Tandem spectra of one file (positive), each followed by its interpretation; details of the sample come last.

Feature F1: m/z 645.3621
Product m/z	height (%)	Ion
95.085	40	C7H11+
119.085	45	C9H11+
121.101	29
133.101	37
173.132	35
175.148	100	C13H19+
189.164	64	C14H21+
201.163	35	C15H21+
405.315	56	C29H41O+
451.321	31	C30H43O3+ loss of C6H10O7
Call: Best formula C36H52O10 as [M+H]+; not identified further. RT 5.4 min.

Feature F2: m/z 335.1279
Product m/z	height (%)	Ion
67.055	18	C5H7+
81.070	21	C6H9+
95.086	20	C7H11+
274.099	16	C19H14O2+•
289.086	19	C19H13O3+ loss of C2H6O
303.102	30	C20H15O3+ loss of CH4O
304.109	79	C20H16O3+•
305.118	22	C20H17O3+ loss of CH2O
320.104	29	C20H16O4+•
335.129	100	C21H19O4+ precursor
Call: The ion is C21H19O4+. Estimated probability 0.99. RT 5.5 min.

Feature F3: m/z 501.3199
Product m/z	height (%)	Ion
81.070	17	C6H9+
95.086	24	C7H11+
107.086	20	C8H11+
109.101	16	C8H13+
119.086	16	C9H11+
121.101	19
145.101	16
159.117	17
483.310	33	C30H43O5+ loss of H2O
501.324	100	C30H45O6+ precursor
Call: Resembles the [M+H]+ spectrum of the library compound (CC1(C(=O)O)CCC2(C)CCC3(C)C(=C2C1)CC(=O)C1C2(C)CCC(=O)C(C)(C)C2CCC13C, m/z 469.3312); the precursor differs by +O2. Likely C30H44O6, observed as [M+H]+. The scaffold is a hypothesis. RT 5.4 min.

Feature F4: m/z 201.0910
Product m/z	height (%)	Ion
81.070	23	C6H9+ loss of C7H4O2
107.086	21
119.086	23	C9H11+ loss of C4H2O2
131.085	35
145.101	92
158.073	25	C11H10O+•
159.117	83
173.132	27
186.067	32	C12H10O2+•
201.091	100	C13H13O2+ precursor
Call: The ion is C13H13O2+. Estimated probability 1.00. RT 5.5 min.

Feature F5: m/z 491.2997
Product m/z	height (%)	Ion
69.070	9	C5H9+
81.070	10	C6H9+
83.086	7	C6H11+
95.086	12	C7H11+
109.101	6	C8H13+
121.101	6
135.117	6
147.044	100	C9H7O2+
165.055	20	C9H9O3+
327.253	14	C19H35O4+ loss of C9H8O3
Call: The ion is C28H43O7+. Estimated probability 0.98. RT 5.4 min.

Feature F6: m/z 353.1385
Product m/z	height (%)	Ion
121.065	25	C8H9O+
135.044	43	C8H7O2+
149.060	40	C9H9O2+
163.039	20	C9H7O3+ loss of C12H14O2
175.039	41	C10H7O3+ loss of C11H14O2
177.091	90	C11H13O2+ loss of C10H8O3
293.117	25	C19H17O3+ loss of C2H4O2
303.102	100	C20H15O3+ loss of CH6O2
321.112	37	C20H17O4+ loss of CH4O
353.138	39	C21H21O5+ precursor
Call: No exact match. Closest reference: arctigenin, COc1cc(CC2C(=O)OCC2Cc2ccc(OC)c(OC)c2)ccc1O ([M+H-H2O]+ 355.1540), shifted by -2.0157 (-H2). Ion formula C21H21O5+. The scaffold is a hypothesis. RT 5.3 min.

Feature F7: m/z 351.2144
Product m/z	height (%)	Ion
67.055	12	C5H7+
81.070	12	C6H9+
93.070	9	C7H9+
95.086	8	C7H11+
107.086	9	C8H11+
109.101	8	C8H13+
151.112	10	C10H15O+
211.094	11	C9H16NaO4+ loss of C9H16O
277.216	12	C18H29O2+ loss of H3NaO3
351.214	100	C18H32NaO5+ precursor
Call: The ion is C18H32NaO5+. This ion alone may not settle the call. Estimated probability 0.97. RT 5.4 min.

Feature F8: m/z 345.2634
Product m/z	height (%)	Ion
81.070	100	C6H9+
93.070	99	C7H9+
95.086	94	C7H11+
107.086	90	C8H11+
109.101	61	C8H13+
119.086	72	C9H11+
121.101	91
133.101	72
135.117	91
277.217	91	C18H29O2+ loss of CH8O3
Call: C19H37O5+; most likely C19H36O5 as [M+H]+. No structure assigned. Estimated probability 0.94. RT 5.4 min.

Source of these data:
Source given for the study: environmental samples
Mass spectrometer: Q Exactive
Method: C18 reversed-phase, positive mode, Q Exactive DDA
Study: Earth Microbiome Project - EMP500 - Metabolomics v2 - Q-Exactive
